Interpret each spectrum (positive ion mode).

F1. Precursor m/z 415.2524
- dominant [> 33 %]: 89.0597 [C4H9O2+]	133.0859
- intermediate [8–33 %]: 177.1121 [C8H17O4+]	357.1472
- minor [≤ 8 %]: 73.0286	80.9478	87.0441 [C4H7O2+]
Interpretation: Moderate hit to Nonaethylene glycol, OCCOCCOCCOCCOCCOCCOCCOCCOCCO; C18H38O10 as [M+H]+. The formula is firmer than the structure. Compound class: Organooxygen compounds. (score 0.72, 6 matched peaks). Eluted at 265 s.

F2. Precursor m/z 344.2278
- dominant [> 33 %]: 89.0597 [C4H9O2+]	133.0858	163.0753 [C10H11O2+]
- intermediate [8–33 %]: 105.0335 [C7H5O+]	164.0781	177.1120 [C8H17O4+]	327.2005 [C14H31O8+]
- minor [≤ 8 %]: 87.0442 [C4H7O2+]	106.0368
Interpretation: [M+NH4]+ of C14H30O8: heptaethylene glycol, OCCOCCOCCOCCOCCOCCOCCO, or an isomer much like it. Likely class: Organooxygen compounds. Eluted at 265 s.
Structure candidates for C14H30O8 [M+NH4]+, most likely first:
  heptaethylene glycol, OCCOCCOCCOCCOCCOCCOCCO 0.44
  none of these 0.56

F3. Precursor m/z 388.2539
- dominant [> 33 %]: 89.0597 [C4H9O2+ from *CCOCCO]	133.0859
- intermediate [8–33 %]: 177.1121 [C8H17O4+ from *CCOCCOCCOCCO]	371.2273 [C16H35O9+]
- minor [≤ 8 %]: 87.0439 [C4H7O2+]
Interpretation: [M+NH4]+ of C16H34O9: Octaethylene glycol, OCCOCCOCCOCCOCCOCCOCCOCCO. Likely class: Organooxygen compounds. Eluted at 268 s.
Structure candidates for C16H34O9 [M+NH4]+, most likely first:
  Octaethylene glycol, OCCOCCOCCOCCOCCOCCOCCOCCO 0.91
  none of these 0.09

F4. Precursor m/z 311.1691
- dominant [> 33 %]: 73.0286 [C3H5O2+]	89.0597 [C4H9O2+]	133.0859
- intermediate [8–33 %]: 177.1122 [C8H17O4+]	283.1750 [C12H27O7+]
- minor [≤ 8 %]: 156.0112	156.0765	239.1487 [C10H23O6+]
Interpretation: Likely formula C13H26O8 ([M+H]+, ion C13H27O8+). Likely class: Carboxylic acids and derivatives. Eluted at 268 s.
Structure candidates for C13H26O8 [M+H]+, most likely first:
  O=COCCOCCOCCOCCOCCOCCO 0.58
  O=C(O)CCOCCOCCOCCOCCOCCO 0.03
  none of these 0.39

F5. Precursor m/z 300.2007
- dominant [> 33 %]: 89.0597 [C4H9O2+ from *CCOCCO]	133.0859	283.1745 [C12H27O7+]
- intermediate [8–33 %]: 177.1122
- minor [≤ 8 %]: 87.0440 [C4H7O2+]	195.1226 [C8H19O5+ from *OCCOCCOCCOCCO]
Interpretation: [M+NH4]+ of C12H26O7: Hexaethylene glycol, OCCOCCOCCOCCOCCOCCO. Likely class: Organooxygen compounds. Eluted at 269 s.
Structure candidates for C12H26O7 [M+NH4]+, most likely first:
  Hexaethylene glycol, OCCOCCOCCOCCOCCOCCO 0.95
  none of these 0.05

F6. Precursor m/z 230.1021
- dominant [> 33 %]: 104.0705 [C4H10NO2+]	230.1026 [C10H16NO5+ (precursor)]
- intermediate [8–33 %]: 69.0338 [C4H5O+]	99.0442 [C5H7O2+]	126.0547 [C6H8NO2+]	132.0654 [C5H10NO3+]	148.0868	200.0917 [C9H14NO4+]	212.0915 [C10H14NO4+]
- minor [≤ 8 %]: 56.0500 [C3H6N+]
Interpretation: Ion formula C10H16NO5+; adduct and structure open. Eluted at 269 s.

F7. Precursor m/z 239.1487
- dominant [> 33 %]: 89.0597 [C4H9O2+]	133.0858
- intermediate [8–33 %]: 73.0286 [C3H5O2+]
- minor [≤ 8 %]: 177.1123 [C8H17O4+]	195.1225 [C8H19O5+]
Interpretation: Ion formula C10H23O6+; adduct and structure open. Likely class: Organooxygen compounds. May be an in-source fragment. Eluted at 270 s.

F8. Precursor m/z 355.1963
- dominant [> 33 %]: 73.0286 [C3H5O2+]	89.0597 [C4H9O2+]	133.0858
- intermediate [8–33 %]: 177.1123 [C8H17O4+]	308.8992
- minor [≤ 8 %]: 87.0443 [C4H7O2+]
Interpretation: Likely formula C15H30O9 ([M+H]+, ion C15H31O9+). Likely class: Carboxylic acids and derivatives. Eluted at 270 s.
Structure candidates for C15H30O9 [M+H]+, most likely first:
  O=COCCOCCOCCOCCOCCOCCOCCO (in silico) 0.22
  none of these 0.78

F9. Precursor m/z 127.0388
- dominant [> 33 %]: 81.0336 [C5H5O+]	109.0284 [C6H5O2+]
- intermediate [8–33 %]: 127.0390 [C6H7O3+ (precursor)]
- minor [≤ 8 %]: 69.0338 [C4H5O+]	84.9597
Interpretation: Ion formula C6H7O3+; adduct and structure open. Eluted at 274 s.

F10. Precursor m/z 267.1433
- dominant [> 33 %]: 73.0286 [C3H5O2+]	89.0597 [C4H9O2+]	133.0859
- intermediate [8–33 %]: 98.9840	239.1486 [C10H23O6+]
- minor [≤ 8 %]: 80.9480	87.0441 [C4H7O2+]	195.1222 [C8H19O5+]
Interpretation: Likely formula C11H22O7 ([M+H]+, ion C11H23O7+). Likely class: Carboxylic acids and derivatives. Eluted at 275 s.
Structure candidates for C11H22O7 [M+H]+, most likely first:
  O=COCCOCCOCCOCCOCCO (in silico) 0.21
  none of these 0.79

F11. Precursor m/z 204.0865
- dominant [> 33 %]: 96.0443 [C5H6NO+]	97.0284 [C5H5O2+]	114.0550 [C5H8NO2+]	126.0549 [C6H8NO2+]	204.0867 [C8H14NO5+ (precursor)]
- intermediate [8–33 %]: 60.0448 [C2H6NO+]	68.0498 [C4H6N+]	113.9636	138.0548 [C7H8NO2+]	168.0656 [C8H10NO3+]
Interpretation: Ion formula C8H14NO5+; adduct and structure open. Likely class: Organooxygen compounds. Eluted at 275 s.

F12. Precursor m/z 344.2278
- dominant [> 33 %]: 89.0597 [C4H9O2+ from *CCOCCO]	133.0859
- intermediate [8–33 %]: 177.1122 [C8H17O4+ from *CCOCCOCCOCCO]	327.2010 [C14H31O8+]
- minor [≤ 8 %]: 87.0441 [C4H7O2+]
Interpretation: [M+NH4]+ of C14H30O8: heptaethylene glycol, OCCOCCOCCOCCOCCOCCOCCO. Likely class: Organooxygen compounds. Eluted at 276 s.
Structure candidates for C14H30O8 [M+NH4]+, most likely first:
  heptaethylene glycol, OCCOCCOCCOCCOCCOCCOCCO 0.96
  none of these 0.04

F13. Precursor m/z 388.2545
- dominant [> 33 %]: 89.0597 [C4H9O2+ from *CCOCCO]	133.0858
- intermediate [8–33 %]: 177.1120 [C8H17O4+ from *CCOCCOCCOCCO]	371.2273 [C16H35O9+]
- minor [≤ 8 %]: 87.0441 [C4H7O2+]
Interpretation: [M+NH4]+ of C16H34O9: Octaethylene glycol, OCCOCCOCCOCCOCCOCCOCCOCCO. Likely class: Organooxygen compounds. Eluted at 283 s.
Structure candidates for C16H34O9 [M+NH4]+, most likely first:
  Octaethylene glycol, OCCOCCOCCOCCOCCOCCOCCOCCO 0.91
  none of these 0.09

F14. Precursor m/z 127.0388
- dominant [> 33 %]: 81.0336 [C5H5O+]	109.0284 [C6H5O2+]
- intermediate [8–33 %]: 127.0390 [C6H7O3+ (precursor)]
- minor [≤ 8 %]: 69.0338 [C4H5O+]
Interpretation: Ion formula C6H7O3+; adduct and structure open. Eluted at 284 s.

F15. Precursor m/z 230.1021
- dominant [> 33 %]: 104.0705 [C4H10NO2+]	230.1027 [C10H16NO5+ (precursor)]
- intermediate [8–33 %]: 69.0338 [C4H5O+]	99.0439 [C5H7O2+]	126.0548 [C6H8NO2+]	132.0654 [C5H10NO3+]	148.0871	189.1139	200.0917 [C9H14NO4+]	212.0918 [C10H14NO4+]
Interpretation: Ion formula C10H16NO5+; adduct and structure open. Eluted at 286 s.

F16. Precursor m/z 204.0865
- dominant [> 33 %]: 96.0443 [C5H6NO+]	97.0284 [C5H5O2+]	113.9636	114.0549 [C5H8NO2+]	126.0549 [C6H8NO2+]	204.0866 [C8H14NO5+ (precursor)]
- intermediate [8–33 %]: 60.0448 [C2H6NO+]	68.0497 [C4H6N+]	138.0548 [C7H8NO2+]	168.0655 [C8H10NO3+]
Interpretation: Ion formula C8H14NO5+; adduct and structure open. Likely class: Organooxygen compounds. Eluted at 286 s.

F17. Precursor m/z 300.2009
- dominant [> 33 %]: 89.0597 [C4H9O2+ from *CCOCCO]	133.0858	283.1743 [C12H27O7+]
- intermediate [8–33 %]: 177.1122
- minor [≤ 8 %]: 87.0442 [C4H7O2+]
Interpretation: [M+NH4]+ of C12H26O7: Hexaethylene glycol, OCCOCCOCCOCCOCCOCCO. Likely class: Organooxygen compounds. Eluted at 287 s.
Structure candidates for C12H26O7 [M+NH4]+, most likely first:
  Hexaethylene glycol, OCCOCCOCCOCCOCCOCCO 0.95
  none of these 0.05

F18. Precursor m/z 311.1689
- dominant [> 33 %]: 73.0286 [C3H5O2+]	89.0597 [C4H9O2+]	133.0859
- intermediate [8–33 %]: 177.1123 [C8H17O4+]	283.1741 [C12H27O7+]
- minor [≤ 8 %]: 156.0112	156.0771
Interpretation: Likely formula C13H26O8 ([M+H]+, ion C13H27O8+). Likely class: Carboxylic acids and derivatives. Eluted at 287 s.
Structure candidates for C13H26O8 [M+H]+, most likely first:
  O=COCCOCCOCCOCCOCCOCCO 0.58
  O=C(O)CCOCCOCCOCCOCCOCCO 0.03
  none of these 0.39

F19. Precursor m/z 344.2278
- dominant [> 33 %]: 89.0597 [C4H9O2+ from *CCOCCO]	133.0858
- intermediate [8–33 %]: 177.1121 [C8H17O4+ from *CCOCCOCCOCCO]	327.2006 [C14H31O8+]
- minor [≤ 8 %]: 87.0439 [C4H7O2+]
Interpretation: [M+NH4]+ of C14H30O8: heptaethylene glycol, OCCOCCOCCOCCOCCOCCOCCO. Likely class: Organooxygen compounds. Eluted at 287 s.
Structure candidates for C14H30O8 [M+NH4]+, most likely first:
  heptaethylene glycol, OCCOCCOCCOCCOCCOCCOCCO 0.96
  none of these 0.04

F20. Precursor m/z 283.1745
- dominant [> 33 %]: 89.0597 [C4H9O2+ from *CCOCCO]	133.0858
- intermediate [8–33 %]: 73.0286	239.1486 [C10H23O6+]
- minor [≤ 8 %]: 57.0703	87.0441 [C4H7O2+]	177.1120 [C8H17O4+ from *CCOCCOCCOCCO]	242.2832	283.1749 [C12H27O7+ (precursor)]
Interpretation: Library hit: Hexaethylene glycol; C12H26O7; [M+H]+; OCCOCCOCCOCCOCCOCCO. Belongs to Organic oxygen compounds > Organooxygen compounds. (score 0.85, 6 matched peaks) May be an in-source fragment of F17. Eluted at 288 s.

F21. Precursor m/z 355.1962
- dominant [> 33 %]: 73.0286 [C3H5O2+]	89.0597 [C4H9O2+]	133.0858
- intermediate [8–33 %]: 177.1125 [C8H17O4+]	308.8994
- minor [≤ 8 %]: 309.9007	327.1997 [C14H31O8+]
Interpretation: Likely formula C15H30O9 ([M+H]+, ion C15H31O9+). Likely class: Carboxylic acids and derivatives. Eluted at 289 s.
Structure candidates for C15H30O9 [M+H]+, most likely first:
  O=COCCOCCOCCOCCOCCOCCOCCO (in silico) 0.22
  none of these 0.78

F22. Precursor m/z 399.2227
- dominant [> 33 %]: 73.0286 [C3H5O2+]	89.0597 [C4H9O2+]	133.0858
- intermediate [8–33 %]: 177.1121 [C8H17O4+]
- minor [≤ 8 %]: 57.0704 [C4H9+]	87.0441 [C4H7O2+]	129.0547 [C6H9O3+]	199.0731
Interpretation: Likely formula C17H34O10 ([M+H]+, ion C17H35O10+). Eluted at 289 s.
Structure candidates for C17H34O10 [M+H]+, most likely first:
  O=COCCOCCOCCOCCOCCOCCOCCOCCO (in silico) 0.17
  O=C(O)CCOCCOCCOCCOCCOCCOCCOCCO 0.15
  none of these 0.68

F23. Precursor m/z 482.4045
- dominant [> 33 %]: 57.0703 [C4H9+]	71.0858 [C5H11+]	85.1013 [C6H13+]	89.0597	133.0859
- intermediate [8–33 %]: 177.1123	227.2004 [C14H27O2+]	283.1747 [C12H27O7+]	365.1060	465.3781 [C25H53O7+]
Interpretation: Likely formula C25H52O7 ([M+NH4]+, ion C25H56NO7+). Likely class: Organooxygen compounds. Eluted at 293 s.
Structure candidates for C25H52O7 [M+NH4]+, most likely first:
  CCCCCCCCCCCCCOCCOCCOCCOCCOCCOCCO 0.30
  CC(C)CCCCCCCCCCOCCOCCOCCOCCOCCOCCO 0.11
  none of these 0.59

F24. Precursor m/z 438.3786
- dominant [> 33 %]: 57.0703 [C4H9+]	71.0858 [C5H11+]	85.1013 [C6H13+]	89.0597	133.0859	239.1488 [C10H23O6+]
- intermediate [8–33 %]: 177.1124	227.2006 [C14H27O2+]	421.3530 [C23H49O6+]
- minor [≤ 8 %]: 151.0958 [C6H15O4+]
Interpretation: Likely formula C23H48O6 ([M+NH4]+, ion C23H52NO6+). Likely class: Organooxygen compounds. Eluted at 294 s.
Structure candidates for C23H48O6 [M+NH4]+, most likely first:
  2-[2-[2-[2-(2-tridecoxyethoxy)ethoxy]ethoxy]ethoxy]ethanol, CCCCCCCCCCCCCOCCOCCOCCOCCOCCO 0.30
  none of these 0.70

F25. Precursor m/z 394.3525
- dominant [> 33 %]: 57.0703 [C4H9+]	71.0858 [C5H11+]	85.1012 [C6H13+]	89.0597	133.0859	195.1227 [C8H19O5+]	377.3259 [C21H45O5+]
- intermediate [8–33 %]: 151.0967 [C6H15O4+]	177.1122	227.2003
Interpretation: Likely formula C21H44O5 ([M+NH4]+, ion C21H48NO5+). Likely class: Organooxygen compounds. Eluted at 294 s.
Structure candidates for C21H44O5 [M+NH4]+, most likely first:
  2-[2-[2-(2-tridecoxyethoxy)ethoxy]ethoxy]ethanol, CCCCCCCCCCCCCOCCOCCOCCOCCO 0.30
  2-[2-[2-[2-(11-methyldodecoxy)ethoxy]ethoxy]ethoxy]ethanol, CC(C)CCCCCCCCCCOCCOCCOCCOCCO 0.05
  none of these 0.65

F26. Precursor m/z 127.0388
- dominant [> 33 %]: 81.0336 [C5H5O+]	109.0284 [C6H5O2+]
- intermediate [8–33 %]: 127.0389 [C6H7O3+ (precursor)]
- minor [≤ 8 %]: 69.0338 [C4H5O+]
Interpretation: Ion formula C6H7O3+; adduct and structure open. Eluted at 295 s.

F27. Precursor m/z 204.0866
- dominant [> 33 %]: 96.0444 [C5H6NO+]	97.0284 [C5H5O2+]	114.0550 [C5H8NO2+]	126.0550 [C6H8NO2+]	204.0867 [C8H14NO5+ (precursor)]
- intermediate [8–33 %]: 68.0497 [C4H6N+]	84.0444 [C4H6NO+]	113.9636	138.0549 [C7H8NO2+]	168.0655 [C8H10NO3+]
Interpretation: Ion formula C8H14NO5+; adduct and structure open. Likely class: Organooxygen compounds. Eluted at 297 s.

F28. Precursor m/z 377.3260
- dominant [> 33 %]: 57.0703 [C4H9+]	71.0858 [C5H11+]	85.1012 [C6H13+]	89.0597	133.0858	195.1226 [C8H19O5+]
- intermediate [8–33 %]: 107.0704 [C4H11O3+]	151.0962 [C6H15O4+]	177.1118	227.2007
Interpretation: Ion formula C21H45O5+; adduct and structure open. Likely class: Organooxygen compounds. Eluted at 298 s.

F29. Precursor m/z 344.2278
- dominant [> 33 %]: 89.0597 [C4H9O2+ from *CCOCCO]	133.0859
- intermediate [8–33 %]: 177.1121 [C8H17O4+ from *CCOCCOCCOCCO]	327.2010 [C14H31O8+]
- minor [≤ 8 %]: 87.0442 [C4H7O2+]
Interpretation: [M+NH4]+ of C14H30O8: heptaethylene glycol, OCCOCCOCCOCCOCCOCCOCCO. Likely class: Organooxygen compounds. Eluted at 299 s.
Structure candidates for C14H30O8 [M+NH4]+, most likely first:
  heptaethylene glycol, OCCOCCOCCOCCOCCOCCOCCO 0.96
  none of these 0.04

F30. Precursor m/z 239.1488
- dominant [> 33 %]: 89.0597 [C4H9O2+]	133.0858
- intermediate [8–33 %]: 73.0286 [C3H5O2+]
- minor [≤ 8 %]: 195.1230 [C8H19O5+]	239.1479 [C10H23O6+ (precursor)]
Interpretation: Ion formula C10H23O6+; adduct and structure open. Likely class: Organooxygen compounds. Eluted at 303 s.

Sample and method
Source given for the study: environmental samples
Instrument: Q Exactive
Preparation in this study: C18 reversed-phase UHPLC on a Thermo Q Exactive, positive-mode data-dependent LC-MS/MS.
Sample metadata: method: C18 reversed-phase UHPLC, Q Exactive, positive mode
Data set: EMP 500 Metabolomics
MassIVE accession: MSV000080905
